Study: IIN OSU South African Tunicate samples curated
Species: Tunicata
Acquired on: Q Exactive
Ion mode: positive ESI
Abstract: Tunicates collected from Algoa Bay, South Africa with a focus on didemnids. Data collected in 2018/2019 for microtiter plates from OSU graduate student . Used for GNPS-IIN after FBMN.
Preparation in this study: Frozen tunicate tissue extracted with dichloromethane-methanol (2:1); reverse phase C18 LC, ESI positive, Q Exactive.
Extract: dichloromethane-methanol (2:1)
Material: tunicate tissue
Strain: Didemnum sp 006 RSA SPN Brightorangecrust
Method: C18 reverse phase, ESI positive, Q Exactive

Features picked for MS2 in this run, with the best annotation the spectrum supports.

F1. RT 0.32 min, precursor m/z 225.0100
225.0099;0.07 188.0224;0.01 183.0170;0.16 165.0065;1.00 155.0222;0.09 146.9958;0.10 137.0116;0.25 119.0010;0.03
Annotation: Tentative composition C7H10KN2O2S+.
Peaks:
- 225.0099 = C7H10KN2O2S+ (precursor)
- 165.0065 = C5H6KN2O2+ (loss of C2H4S)
- 155.0222 = C4H8KN2O2+ (loss of C3H2S)
- 146.9958 = C5H4KN2O+ (loss of C2H6OS)
- 137.0116 = C4H6KN2O+ (loss of C3H4OS)

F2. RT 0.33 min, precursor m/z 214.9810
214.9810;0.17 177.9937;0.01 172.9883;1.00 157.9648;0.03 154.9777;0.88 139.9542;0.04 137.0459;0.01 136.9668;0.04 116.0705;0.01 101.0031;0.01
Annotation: Unassigned.

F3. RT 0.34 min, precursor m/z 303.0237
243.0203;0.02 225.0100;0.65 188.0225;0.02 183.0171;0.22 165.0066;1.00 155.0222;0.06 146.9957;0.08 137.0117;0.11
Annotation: Unassigned.

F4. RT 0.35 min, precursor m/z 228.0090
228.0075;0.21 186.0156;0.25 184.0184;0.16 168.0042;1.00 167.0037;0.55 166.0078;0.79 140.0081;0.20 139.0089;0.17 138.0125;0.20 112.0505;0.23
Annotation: Unknown.

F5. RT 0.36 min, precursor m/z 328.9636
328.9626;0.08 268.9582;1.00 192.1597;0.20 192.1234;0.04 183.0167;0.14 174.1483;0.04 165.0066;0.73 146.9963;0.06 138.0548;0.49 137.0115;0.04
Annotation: Unknown.

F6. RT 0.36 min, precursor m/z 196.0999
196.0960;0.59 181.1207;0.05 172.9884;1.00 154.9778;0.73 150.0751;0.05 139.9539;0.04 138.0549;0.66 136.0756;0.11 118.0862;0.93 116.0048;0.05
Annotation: Unknown.

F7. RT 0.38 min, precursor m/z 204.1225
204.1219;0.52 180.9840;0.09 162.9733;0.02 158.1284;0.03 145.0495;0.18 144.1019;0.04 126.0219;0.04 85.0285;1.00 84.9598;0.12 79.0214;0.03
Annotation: The ion is C9H18NO4+.
Peaks:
- 204.1219 = C9H18NO4+ (precursor)
- 145.0495 = C6H9O4+ (loss of C3H9N)
- 85.0285 = C4H5O2+ (loss of C5H13NO2)

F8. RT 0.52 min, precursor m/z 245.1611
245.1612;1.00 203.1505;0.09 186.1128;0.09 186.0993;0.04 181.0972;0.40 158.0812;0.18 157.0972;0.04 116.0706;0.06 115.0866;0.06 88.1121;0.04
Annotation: Likely formula C10H20N4O3 ([M+H]+, ion C10H21N4O3+). Likely class: Carboxylic acids and derivatives.
Peaks:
- 245.1612 = C10H21N4O3+ (precursor)
- 203.1505 = C8H19N4O2+ (loss of C2H2O)
- 186.1128 = C9H16NO3+ (loss of CH5N3)
- 181.0972 = C9H13N2O2+ (loss of CH8N2O)
- 158.0812 = C7H12NO3+ (loss of C3H9N3)
- 157.0972 = C7H13N2O2+ (loss of C3H8N2O)
- 116.0706 = C5H10NO2+ (loss of C5H11N3O)
- 115.0866 = C5H11N2O+ (loss of C5H10N2O2)
- 88.1121 = C5H14N+ (loss of C5H7N3O3)
Ranked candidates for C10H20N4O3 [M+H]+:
- 0.11 CC(=O)NC(CCCNC(=N)N(C)C)C(=O)O (in silico)
- 0.07 CCNC(N)=NCCCC(NC(C)=O)C(=O)O
- 0.04 CN=C(NC)NCCCC(NC(C)=O)C(=O)O (in silico)
- 0.78 none of these

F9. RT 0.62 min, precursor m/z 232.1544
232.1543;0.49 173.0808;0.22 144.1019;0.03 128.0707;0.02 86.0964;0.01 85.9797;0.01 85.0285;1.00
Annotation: CAR 4:0, C11H21NO4, [M+H]+; acylcarnitine by its class-specific fragments.
Peaks:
- 232.1543 = C11H22NO4+ (precursor)
- 173.0808 = C8H13O4+ (loss of C3H9N)
- 85.0285 = C4H5O2+ (loss of C7H17NO2)

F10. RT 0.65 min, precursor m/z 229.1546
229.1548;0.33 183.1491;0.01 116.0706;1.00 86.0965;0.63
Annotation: Likely formula C11H20N2O3 ([M+H]+, ion C11H21N2O3+). Likely class: Carboxylic acids and derivatives.
Peaks:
- 229.1548 = C11H21N2O3+ (precursor)
- 116.0706 = C5H10NO2+ (loss of C6H11NO)
- 86.0965 = C5H12N+ (loss of C6H9NO3)
Ranked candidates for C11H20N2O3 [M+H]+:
- 0.18 H-Ile-Pro-OH, CCC(C)C(N)C(=O)N1CCCC1C(=O)O
- 0.14 Leucylproline, CC(C)CC(N)C(=O)N1CCCC1C(=O)O
- 0.68 none of these

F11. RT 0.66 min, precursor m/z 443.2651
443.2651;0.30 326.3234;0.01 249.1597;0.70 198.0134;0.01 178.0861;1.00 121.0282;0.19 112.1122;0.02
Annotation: Likely formula C24H34N4O4 ([M+H]+, ion C24H35N4O4+).
Peaks:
- 443.2651 = C24H35N4O4+ (precursor)
- 249.1597 = C14H21N2O2+ (loss of C10H14N2O2)
- 178.0861 = C10H12NO2+
- 121.0282 = C7H5O2+
Ranked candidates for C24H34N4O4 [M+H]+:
- 0.23 O=C(NCCCNCCCCNCCCNC(=O)c1ccccc1O)c1ccccc1O
- 0.09 O=C(NCCCNCCCCNCCCNC(=O)c1ccc(O)cc1)c1ccc(O)cc1 (in silico)
- 0.68 none of these

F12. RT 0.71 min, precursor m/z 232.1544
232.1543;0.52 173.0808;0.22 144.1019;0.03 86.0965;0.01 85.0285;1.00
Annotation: The ion is C11H22NO4+.
Peaks:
- 232.1543 = C11H22NO4+ (precursor)
- 173.0808 = C8H13O4+ (loss of C3H9N)
- 85.0285 = C4H5O2+ (loss of C7H17NO2)

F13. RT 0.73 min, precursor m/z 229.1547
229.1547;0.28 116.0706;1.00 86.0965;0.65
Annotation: Likely formula C11H20N2O3 ([M+H]+, ion C11H21N2O3+). Likely class: Carboxylic acids and derivatives.
Peaks:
- 229.1547 = C11H21N2O3+ (precursor)
- 116.0706 = C5H10NO2+ (loss of C6H11NO)
- 86.0965 = C5H12N+ (loss of C6H9NO3)
Ranked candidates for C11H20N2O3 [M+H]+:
- 0.29 H-Ile-Pro-OH, CCC(C)C(N)C(=O)N1CCCC1C(=O)O
- 0.17 Leucylproline, CC(C)CC(N)C(=O)N1CCCC1C(=O)O
- 0.54 none of these

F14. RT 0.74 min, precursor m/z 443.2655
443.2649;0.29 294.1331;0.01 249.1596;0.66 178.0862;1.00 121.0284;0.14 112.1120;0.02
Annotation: Likely formula C24H34N4O4 ([M+H]+, ion C24H35N4O4+).
Peaks:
- 443.2649 = C24H35N4O4+ (precursor)
- 249.1596 = C14H21N2O2+ (loss of C10H14N2O2)
- 178.0862 = C10H12NO2+
- 121.0284 = C7H5O2+
Ranked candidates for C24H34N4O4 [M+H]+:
- 0.23 O=C(NCCCNCCCCNCCCNC(=O)c1ccccc1O)c1ccccc1O
- 0.09 O=C(NCCCNCCCCNCCCNC(=O)c1ccc(O)cc1)c1ccc(O)cc1 (in silico)
- 0.68 none of these

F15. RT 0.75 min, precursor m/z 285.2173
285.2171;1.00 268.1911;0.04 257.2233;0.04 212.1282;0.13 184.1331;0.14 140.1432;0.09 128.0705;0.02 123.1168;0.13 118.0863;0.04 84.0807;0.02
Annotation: Tentative composition C15H29N2O3+.
Peaks:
- 285.2171 = C15H29N2O3+ (precursor)
- 268.1911 = C15H26NO3+ (loss of NH3)
- 257.2233 = C14H29N2O2+ (loss of CO)
- 212.1282 = C11H18NO3+ (loss of C4H11N)
- 184.1331 = C10H18NO2+ (loss of C5H11NO)
- 140.1432 = C9H18N+ (loss of C6H11NO3)
- 128.0705 = C6H10NO2+ (loss of C9H19NO)
- 123.1168 = C9H15+ (loss of C6H14N2O3)
- 118.0863 = C5H12NO2+ (loss of C10H17NO)
- 84.0807 = C5H10N+

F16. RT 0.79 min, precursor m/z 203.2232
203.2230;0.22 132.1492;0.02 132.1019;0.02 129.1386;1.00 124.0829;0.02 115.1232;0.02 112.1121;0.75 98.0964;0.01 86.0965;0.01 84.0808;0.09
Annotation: Best structure, with high confidence: Spermine, NCCCNCCCCNCCCN (C10H26N4, [M+H]+). Likely class: Organonitrogen compounds.
Peaks:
- 203.2230 = C10H27N4+ (precursor)
- 129.1386 = C7H17N2+ (piece *CCCCNCCCN)
- 84.0808 = C5H10N+ (loss of C5H17N3)
Ranked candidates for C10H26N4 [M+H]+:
- 0.92 Spermine, NCCCNCCCCNCCCN
- 0.08 none of these

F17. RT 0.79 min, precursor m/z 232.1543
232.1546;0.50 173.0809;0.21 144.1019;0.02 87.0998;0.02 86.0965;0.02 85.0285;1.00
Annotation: Level 3: CAR 4:0 | C11H21NO4 | [M+H]+. Branching and the place of the chain on the backbone are not determined.
Peaks:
- 232.1546 = C11H22NO4+ (precursor)
- 173.0809 = C8H13O4+ (loss of C3H9N)
- 85.0285 = C4H5O2+ (loss of C7H17NO2)

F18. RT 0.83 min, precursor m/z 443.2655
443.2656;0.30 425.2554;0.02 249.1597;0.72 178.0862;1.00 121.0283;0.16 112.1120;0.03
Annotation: Likely formula C24H34N4O4 ([M+H]+, ion C24H35N4O4+). Likely class: Benzene and substituted derivatives.
Peaks:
- 443.2656 = C24H35N4O4+ (precursor)
- 249.1597 = C14H21N2O2+ (loss of C10H14N2O2)
- 178.0862 = C10H12NO2+
- 121.0283 = C7H5O2+
Ranked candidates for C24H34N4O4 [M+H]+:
- 0.23 O=C(NCCCNCCCCNCCCNC(=O)c1ccccc1O)c1ccccc1O
- 0.09 O=C(NCCCNCCCCNCCCNC(=O)c1ccc(O)cc1)c1ccc(O)cc1 (in silico)
- 0.68 none of these

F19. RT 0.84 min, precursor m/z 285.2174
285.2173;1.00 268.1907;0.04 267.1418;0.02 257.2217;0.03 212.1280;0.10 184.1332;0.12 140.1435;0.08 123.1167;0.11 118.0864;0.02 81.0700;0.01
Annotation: Tentative composition C15H29N2O3+.
Peaks:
- 285.2173 = C15H29N2O3+ (precursor)
- 268.1907 = C15H26NO3+ (loss of NH3)
- 257.2217 = C14H29N2O2+ (loss of CO)
- 212.1280 = C11H18NO3+ (loss of C4H11N)
- 184.1332 = C10H18NO2+ (loss of C5H11NO)
- 140.1435 = C9H18N+ (loss of C6H11NO3)
- 123.1167 = C9H15+ (loss of C6H14N2O3)
- 118.0864 = C5H12NO2+ (loss of C10H17NO)
- 81.0700 = C6H9+

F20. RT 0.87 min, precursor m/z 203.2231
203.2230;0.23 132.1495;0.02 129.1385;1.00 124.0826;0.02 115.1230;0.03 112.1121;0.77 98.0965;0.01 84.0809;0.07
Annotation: Best structure, with high confidence: Spermine, NCCCNCCCCNCCCN (C10H26N4, [M+H]+). Likely class: Organonitrogen compounds.
Peaks:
- 203.2230 = C10H27N4+ (precursor)
- 129.1385 = C7H17N2+ (piece *CCCCNCCCN)
- 84.0809 = C5H10N+ (loss of C5H17N3)
Ranked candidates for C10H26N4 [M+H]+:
- 0.91 Spermine, NCCCNCCCCNCCCN
- 0.09 none of these

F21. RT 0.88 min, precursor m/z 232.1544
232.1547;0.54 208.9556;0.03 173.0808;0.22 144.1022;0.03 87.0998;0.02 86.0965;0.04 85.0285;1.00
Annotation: [M+H]+ of CAR 4:0, C11H21NO4 (rule-based lipid annotation).
Peaks:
- 232.1547 = C11H22NO4+ (precursor)
- 173.0808 = C8H13O4+ (loss of C3H9N)
- 85.0285 = C4H5O2+ (loss of C7H17NO2)

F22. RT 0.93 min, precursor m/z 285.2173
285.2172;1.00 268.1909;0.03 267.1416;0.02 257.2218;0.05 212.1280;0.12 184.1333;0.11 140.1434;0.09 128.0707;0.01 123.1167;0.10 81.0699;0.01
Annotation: Tentative composition C15H29N2O3+.
Peaks:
- 285.2172 = C15H29N2O3+ (precursor)
- 268.1909 = C15H26NO3+ (loss of NH3)
- 257.2218 = C14H29N2O2+ (loss of CO)
- 212.1280 = C11H18NO3+ (loss of C4H11N)
- 184.1333 = C10H18NO2+ (loss of C5H11NO)
- 140.1434 = C9H18N+ (loss of C6H11NO3)
- 128.0707 = C6H10NO2+ (loss of C9H19NO)
- 123.1167 = C9H15+ (loss of C6H14N2O3)
- 81.0699 = C6H9+

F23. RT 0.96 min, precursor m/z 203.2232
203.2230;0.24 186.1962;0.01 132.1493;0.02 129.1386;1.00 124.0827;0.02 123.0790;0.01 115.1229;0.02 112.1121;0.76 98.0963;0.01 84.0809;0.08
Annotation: Best structure, with high confidence: Spermine, NCCCNCCCCNCCCN (C10H26N4, [M+H]+). Likely class: Organonitrogen compounds.
Peaks:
- 203.2230 = C10H27N4+ (precursor)
- 129.1386 = C7H17N2+ (piece *CCCCNCCCN)
- 84.0809 = C5H10N+ (loss of C5H17N3)
Ranked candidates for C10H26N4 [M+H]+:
- 0.91 Spermine, NCCCNCCCCNCCCN
- 0.09 none of these

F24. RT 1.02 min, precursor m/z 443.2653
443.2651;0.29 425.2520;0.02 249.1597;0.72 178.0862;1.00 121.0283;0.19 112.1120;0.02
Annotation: Likely formula C24H34N4O4 ([M+H]+, ion C24H35N4O4+). Likely class: Benzene and substituted derivatives.
Peaks:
- 443.2651 = C24H35N4O4+ (precursor)
- 249.1597 = C14H21N2O2+ (loss of C10H14N2O2)
- 178.0862 = C10H12NO2+
- 121.0283 = C7H5O2+
Ranked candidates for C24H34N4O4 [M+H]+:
- 0.23 O=C(NCCCNCCCCNCCCNC(=O)c1ccccc1O)c1ccccc1O
- 0.09 O=C(NCCCNCCCCNCCCNC(=O)c1ccc(O)cc1)c1ccc(O)cc1 (in silico)
- 0.68 none of these

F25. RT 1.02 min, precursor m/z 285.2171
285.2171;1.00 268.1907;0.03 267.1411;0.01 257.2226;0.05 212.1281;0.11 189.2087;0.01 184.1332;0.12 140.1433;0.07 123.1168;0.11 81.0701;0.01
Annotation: Tentative composition C15H29N2O3+.
Peaks:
- 285.2171 = C15H29N2O3+ (precursor)
- 268.1907 = C15H26NO3+ (loss of NH3)
- 257.2226 = C14H29N2O2+ (loss of CO)
- 212.1281 = C11H18NO3+ (loss of C4H11N)
- 184.1332 = C10H18NO2+ (loss of C5H11NO)
- 140.1433 = C9H18N+ (loss of C6H11NO3)
- 123.1168 = C9H15+ (loss of C6H14N2O3)
- 81.0701 = C6H9+

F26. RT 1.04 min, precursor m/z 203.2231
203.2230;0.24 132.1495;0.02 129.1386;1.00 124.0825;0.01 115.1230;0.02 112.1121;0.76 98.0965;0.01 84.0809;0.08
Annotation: Best structure, with high confidence: Spermine, NCCCNCCCCNCCCN (C10H26N4, [M+H]+). Likely class: Organonitrogen compounds.
Peaks:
- 203.2230 = C10H27N4+ (precursor)
- 129.1386 = C7H17N2+ (piece *CCCCNCCCN)
- 84.0809 = C5H10N+ (loss of C5H17N3)
Ranked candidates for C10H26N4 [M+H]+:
- 0.92 Spermine, NCCCNCCCCNCCCN
- 0.08 none of these

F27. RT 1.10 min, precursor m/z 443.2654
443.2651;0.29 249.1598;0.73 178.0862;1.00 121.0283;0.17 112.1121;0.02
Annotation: Likely formula C24H34N4O4 ([M+H]+, ion C24H35N4O4+). Likely class: Benzene and substituted derivatives.
Peaks:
- 443.2651 = C24H35N4O4+ (precursor)
- 249.1598 = C14H21N2O2+ (loss of C10H14N2O2)
- 178.0862 = C10H12NO2+
- 121.0283 = C7H5O2+
Ranked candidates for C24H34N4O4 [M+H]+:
- 0.23 O=C(NCCCNCCCCNCCCNC(=O)c1ccccc1O)c1ccccc1O
- 0.09 O=C(NCCCNCCCCNCCCNC(=O)c1ccc(O)cc1)c1ccc(O)cc1 (in silico)
- 0.68 none of these

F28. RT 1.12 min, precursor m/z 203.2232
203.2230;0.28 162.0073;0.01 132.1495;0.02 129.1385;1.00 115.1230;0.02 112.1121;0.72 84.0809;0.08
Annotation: Best structure, with high confidence: Spermine, NCCCNCCCCNCCCN (C10H26N4, [M+H]+). Likely class: Organonitrogen compounds.
Peaks:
- 203.2230 = C10H27N4+ (precursor)
- 129.1385 = C7H17N2+ (piece *CCCCNCCCN)
- 84.0809 = C5H10N+ (loss of C5H17N3)
Ranked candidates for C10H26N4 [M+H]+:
- 0.92 Spermine, NCCCNCCCCNCCCN
- 0.08 none of these

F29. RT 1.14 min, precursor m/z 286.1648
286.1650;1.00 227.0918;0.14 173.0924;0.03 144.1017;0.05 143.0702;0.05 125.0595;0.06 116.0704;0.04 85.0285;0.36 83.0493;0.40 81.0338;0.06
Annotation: CAR 7:2;O, C14H23NO5, [M+H]+; acylcarnitine by its class-specific fragments. Only the carbons, unsaturation and extra oxygens of the chain are known.
Peaks:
- 286.1650 = C14H24NO5+ (precursor)
- 227.0918 = C11H15O5+ (loss of C3H9N)
- 144.1017 = C7H14NO2+ (loss of C7H10O3)
- 143.0702 = C7H11O3+ (loss of C7H13NO2)
- 125.0595 = C7H9O2+ (loss of C7H15NO3)
- 116.0704 = C5H10NO2+ (loss of C9H14O3)
- 85.0285 = C4H5O2+
- 83.0493 = C5H7O+
- 81.0338 = C5H5O+

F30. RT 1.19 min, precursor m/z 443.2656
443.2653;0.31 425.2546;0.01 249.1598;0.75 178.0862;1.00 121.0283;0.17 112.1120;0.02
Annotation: Likely formula C24H34N4O4 ([M+H]+, ion C24H35N4O4+). Likely class: Benzene and substituted derivatives.
Peaks:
- 443.2653 = C24H35N4O4+ (precursor)
- 249.1598 = C14H21N2O2+ (loss of C10H14N2O2)
- 178.0862 = C10H12NO2+
- 121.0283 = C7H5O2+
Ranked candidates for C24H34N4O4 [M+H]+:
- 0.23 O=C(NCCCNCCCCNCCCNC(=O)c1ccccc1O)c1ccccc1O
- 0.09 O=C(NCCCNCCCCNCCCNC(=O)c1ccc(O)cc1)c1ccc(O)cc1 (in silico)
- 0.68 none of these

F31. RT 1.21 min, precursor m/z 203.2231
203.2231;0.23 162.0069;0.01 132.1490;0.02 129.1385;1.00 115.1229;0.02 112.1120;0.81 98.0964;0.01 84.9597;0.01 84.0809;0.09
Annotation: Best structure, with high confidence: Spermine, NCCCNCCCCNCCCN (C10H26N4, [M+H]+). Likely class: Organonitrogen compounds.
Peaks:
- 203.2231 = C10H27N4+ (precursor)
- 129.1385 = C7H17N2+ (piece *CCCCNCCCN)
- 84.0809 = C5H10N+ (loss of C5H17N3)
Ranked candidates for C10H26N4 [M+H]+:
- 0.92 Spermine, NCCCNCCCCNCCCN
- 0.08 none of these

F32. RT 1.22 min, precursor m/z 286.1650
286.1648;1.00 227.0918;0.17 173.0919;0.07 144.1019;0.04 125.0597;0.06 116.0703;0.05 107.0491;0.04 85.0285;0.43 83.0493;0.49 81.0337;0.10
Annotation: Level 3: CAR 7:2;O | C14H23NO5 | [M+H]+.
Peaks:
- 286.1648 = C14H24NO5+ (precursor)
- 227.0918 = C11H15O5+ (loss of C3H9N)
- 144.1019 = C7H14NO2+ (loss of C7H10O3)
- 125.0597 = C7H9O2+ (loss of C7H15NO3)
- 116.0703 = C5H10NO2+ (loss of C9H14O3)
- 107.0491 = C7H7O+ (loss of C7H17NO4)
- 85.0285 = C4H5O2+
- 83.0493 = C5H7O+
- 81.0337 = C5H5O+

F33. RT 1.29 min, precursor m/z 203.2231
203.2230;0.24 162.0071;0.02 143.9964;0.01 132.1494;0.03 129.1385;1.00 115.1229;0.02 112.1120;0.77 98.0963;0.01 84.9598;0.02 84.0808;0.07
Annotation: Best structure, with high confidence: Spermine, NCCCNCCCCNCCCN (C10H26N4, [M+H]+). Likely class: Organonitrogen compounds.
Peaks:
- 203.2230 = C10H27N4+ (precursor)
- 129.1385 = C7H17N2+ (piece *CCCCNCCCN)
- 84.0808 = C5H10N+ (loss of C5H17N3)
Ranked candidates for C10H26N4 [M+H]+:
- 0.91 Spermine, NCCCNCCCCNCCCN
- 0.09 none of these

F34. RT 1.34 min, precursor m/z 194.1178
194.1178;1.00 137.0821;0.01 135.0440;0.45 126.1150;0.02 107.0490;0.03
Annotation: The ion is C11H16NO2+.
Peaks:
- 194.1178 = C11H16NO2+ (precursor)
- 135.0440 = C8H7O2+ (loss of C3H9N)
- 107.0490 = C7H7O+ (loss of C4H9NO)

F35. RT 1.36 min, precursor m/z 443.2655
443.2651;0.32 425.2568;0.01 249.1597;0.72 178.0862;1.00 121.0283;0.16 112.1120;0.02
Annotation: Likely formula C24H34N4O4 ([M+H]+, ion C24H35N4O4+). Likely class: Benzene and substituted derivatives.
Peaks:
- 443.2651 = C24H35N4O4+ (precursor)
- 249.1597 = C14H21N2O2+ (loss of C10H14N2O2)
- 178.0862 = C10H12NO2+
- 121.0283 = C7H5O2+
Ranked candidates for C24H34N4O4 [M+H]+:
- 0.23 O=C(NCCCNCCCCNCCCNC(=O)c1ccccc1O)c1ccccc1O
- 0.09 O=C(NCCCNCCCCNCCCNC(=O)c1ccc(O)cc1)c1ccc(O)cc1 (in silico)
- 0.68 none of these

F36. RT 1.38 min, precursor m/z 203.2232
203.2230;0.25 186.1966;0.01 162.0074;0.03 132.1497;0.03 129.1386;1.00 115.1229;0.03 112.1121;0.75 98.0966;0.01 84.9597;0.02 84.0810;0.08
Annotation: Best structure, with high confidence: Spermine, NCCCNCCCCNCCCN (C10H26N4, [M+H]+). Likely class: Organonitrogen compounds.
Peaks:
- 203.2230 = C10H27N4+ (precursor)
- 129.1386 = C7H17N2+ (piece *CCCCNCCCN)
- 84.0810 = C5H10N+ (loss of C5H17N3)
Ranked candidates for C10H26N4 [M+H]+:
- 0.91 Spermine, NCCCNCCCCNCCCN
- 0.09 none of these

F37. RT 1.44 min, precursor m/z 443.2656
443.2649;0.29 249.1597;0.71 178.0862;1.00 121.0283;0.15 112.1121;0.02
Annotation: Likely formula C24H34N4O4 ([M+H]+, ion C24H35N4O4+). Likely class: Benzene and substituted derivatives.
Peaks:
- 443.2649 = C24H35N4O4+ (precursor)
- 249.1597 = C14H21N2O2+ (loss of C10H14N2O2)
- 178.0862 = C10H12NO2+
- 121.0283 = C7H5O2+
Ranked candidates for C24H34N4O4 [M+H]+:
- 0.23 O=C(NCCCNCCCCNCCCNC(=O)c1ccccc1O)c1ccccc1O
- 0.09 O=C(NCCCNCCCCNCCCNC(=O)c1ccc(O)cc1)c1ccc(O)cc1 (in silico)
- 0.68 none of these

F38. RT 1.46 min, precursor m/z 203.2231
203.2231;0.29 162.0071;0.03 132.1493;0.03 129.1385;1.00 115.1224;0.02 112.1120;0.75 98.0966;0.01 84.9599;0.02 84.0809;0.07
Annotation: Best structure, with high confidence: Spermine, NCCCNCCCCNCCCN (C10H26N4, [M+H]+).
Peaks:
- 203.2231 = C10H27N4+ (precursor)
- 129.1385 = C7H17N2+ (piece *CCCCNCCCN)
- 84.0809 = C5H10N+ (loss of C5H17N3)
Ranked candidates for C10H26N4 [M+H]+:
- 0.91 Spermine, NCCCNCCCCNCCCN
- 0.09 none of these
